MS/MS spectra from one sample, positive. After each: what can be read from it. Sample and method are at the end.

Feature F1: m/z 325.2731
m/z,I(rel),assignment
107.0855,4.65,C8H11+
109.1013,8.37,C8H13+
121.1013,10.61,C9H13+
123.0415,3.73,
123.0805,8.45,C8H11O+
135.1167,4.71,C10H15+ (loss of C10H22O3)
151.1483,4.26,C11H19+ (loss of C9H18O3)
279.2319,3.48,C18H31O2+ (loss of C2H6O)
289.2164,5.44,
325.2738,100.00,precursor
ID: Ion formula C20H37O3+; adduct and structure open. It comes off at 432 s.

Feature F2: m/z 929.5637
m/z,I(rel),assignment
123.0804,2.54,
313.2739,11.64,
335.0737,5.88,
415.2221,32.62,
416.2256,3.54,
433.2327,100.00,
434.2365,9.08,
458.2643,2.51,
476.2750,84.08,C21H44NNaO7P+
477.2785,8.44,
ID: Ion formula C42H88N2NaO14P2+; adduct and structure open. Class: Glycerophospholipids. It comes off at 433 s.

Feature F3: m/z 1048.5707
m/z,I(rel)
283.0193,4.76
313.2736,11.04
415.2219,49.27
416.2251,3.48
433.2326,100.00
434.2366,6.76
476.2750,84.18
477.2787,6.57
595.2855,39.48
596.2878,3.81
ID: Not annotated. It comes off at 435 s.

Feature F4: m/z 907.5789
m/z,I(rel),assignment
123.0803,4.58,C8H11O+
155.0105,2.98,
216.0633,2.41,
282.2790,4.44,C18H36NO+
313.2737,100.00,C19H37O3+
314.2773,9.61,
393.2399,12.66,
436.2822,18.65,C21H43NO6P+
437.2881,2.07,
454.2926,12.83,C21H45NO7P+
ID: Ion formula C42H89N2O14P2+; adduct and structure open. Class: Glycerophospholipids. It comes off at 437 s.

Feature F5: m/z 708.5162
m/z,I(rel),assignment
109.1012,5.44,C8H13+
113.0597,3.51,
123.0804,4.50,C8H11O+
123.1168,2.75,
313.2735,3.15,
315.2527,3.31,
327.2890,11.96,C20H39O3+
566.5233,5.45,
567.4983,100.00,C35H67O5+ (loss of C2H8NO4P)
568.5018,19.84,
ID: Ion formula C37H75NO9P+; adduct and structure open. Class: Glycerophospholipids. It comes off at 443 s.

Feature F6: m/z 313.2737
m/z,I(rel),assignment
109.1012,18.98,C8H13+
123.0804,6.11,C8H11O+ (loss of C11H26O2)
123.1170,6.53,C9H15+ (loss of C10H22O3)
151.1481,4.83,C11H19+ (loss of C8H18O3)
169.0861,4.76,
181.0837,10.69,
183.0628,5.70,
257.2471,5.95,C16H33O2+ (loss of C3H4O)
279.2318,8.42,C18H31O2+ (loss of CH6O)
313.2737,100.00,precursor
ID: Ion formula C19H37O3+; adduct and structure open. It comes off at 448 s.

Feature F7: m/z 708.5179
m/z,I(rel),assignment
109.1012,5.15,C8H13+
111.1167,2.26,
123.0803,2.92,
123.1169,3.38,
313.2735,2.10,
315.2525,2.57,
327.2893,10.78,C20H39O3+
566.5236,5.32,
567.4980,100.00,C35H67O5+ (loss of C2H8NO4P)
568.5020,20.29,
ID: Ion formula C37H75NO9P+; adduct and structure open. Class: Glycerophospholipids. It comes off at 448 s.

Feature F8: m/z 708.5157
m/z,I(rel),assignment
109.1012,5.22,C8H13+
123.0806,3.04,
123.1167,2.30,
235.2421,2.12,
315.2528,2.95,
327.2893,10.72,C20H39O3+
566.5220,5.33,
567.4981,100.00,C35H67O5+ (loss of C2H8NO4P)
568.5018,16.13,
ID: Ion formula C37H75NO9P+; adduct and structure open. Class: Glycerophospholipids. It comes off at 452 s.

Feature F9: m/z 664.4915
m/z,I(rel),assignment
109.1013,7.65,C8H13+
111.0805,2.38,
111.1169,4.50,C8H15+
113.0596,2.23,
123.0805,4.13,C8H11O+
123.1169,5.16,C9H15+
137.1322,3.11,
339.2899,12.66,C21H39O3+
523.4722,100.00,C33H63O4+ (loss of C2H8NO4P)
524.4758,21.15,
ID: PE 30:0, C35H70NO8P, [M+H]+; phosphatidylethanolamine by its class-specific fragments. It comes off at 452 s.

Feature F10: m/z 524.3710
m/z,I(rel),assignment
104.1070,71.53,C5H14NO+
184.0733,100.00,C5H15NO4P+
185.0767,2.52,
341.3052,2.20,
506.3604,15.11,C26H53NO6P+ (loss of H2O)
507.3637,2.40,
524.3710,16.15,precursor
ID: Lipid: LPC 18:0 (C26H54NO7P, [M+H]+). It comes off at 457 s.

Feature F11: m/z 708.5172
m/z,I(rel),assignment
109.1012,4.94,C8H13+
111.1170,2.01,
123.0805,2.10,
123.1167,2.94,
315.2528,2.66,
327.2897,11.34,C20H39O3+
566.5238,5.80,
567.4982,100.00,C35H67O5+ (loss of C2H8NO4P)
568.5018,20.65,
ID: Ion formula C37H75NO9P+; adduct and structure open. Class: Glycerophospholipids. It comes off at 457 s.

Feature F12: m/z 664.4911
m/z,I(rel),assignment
109.1012,7.01,C8H13+
111.1168,4.73,C8H15+
123.0803,2.80,
123.1169,4.49,C9H15+
137.1325,3.11,
339.2892,11.90,C21H39O3+
523.4720,100.00,C33H63O4+ (loss of C2H8NO4P)
524.4752,19.37,
ID: phosphatidylethanolamine; PE 30:0; C35H70NO8P; [M+H]+. It comes off at 458 s.

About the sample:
Sample origin: Streptomyces sp.
Instrument: Q Exactive
Sample: time: 14 days; medium: ISP-2 agar; material: culture extract; method: C18 reversed phase, positive mode DDA, Q Exactive; extract: methanol
Project: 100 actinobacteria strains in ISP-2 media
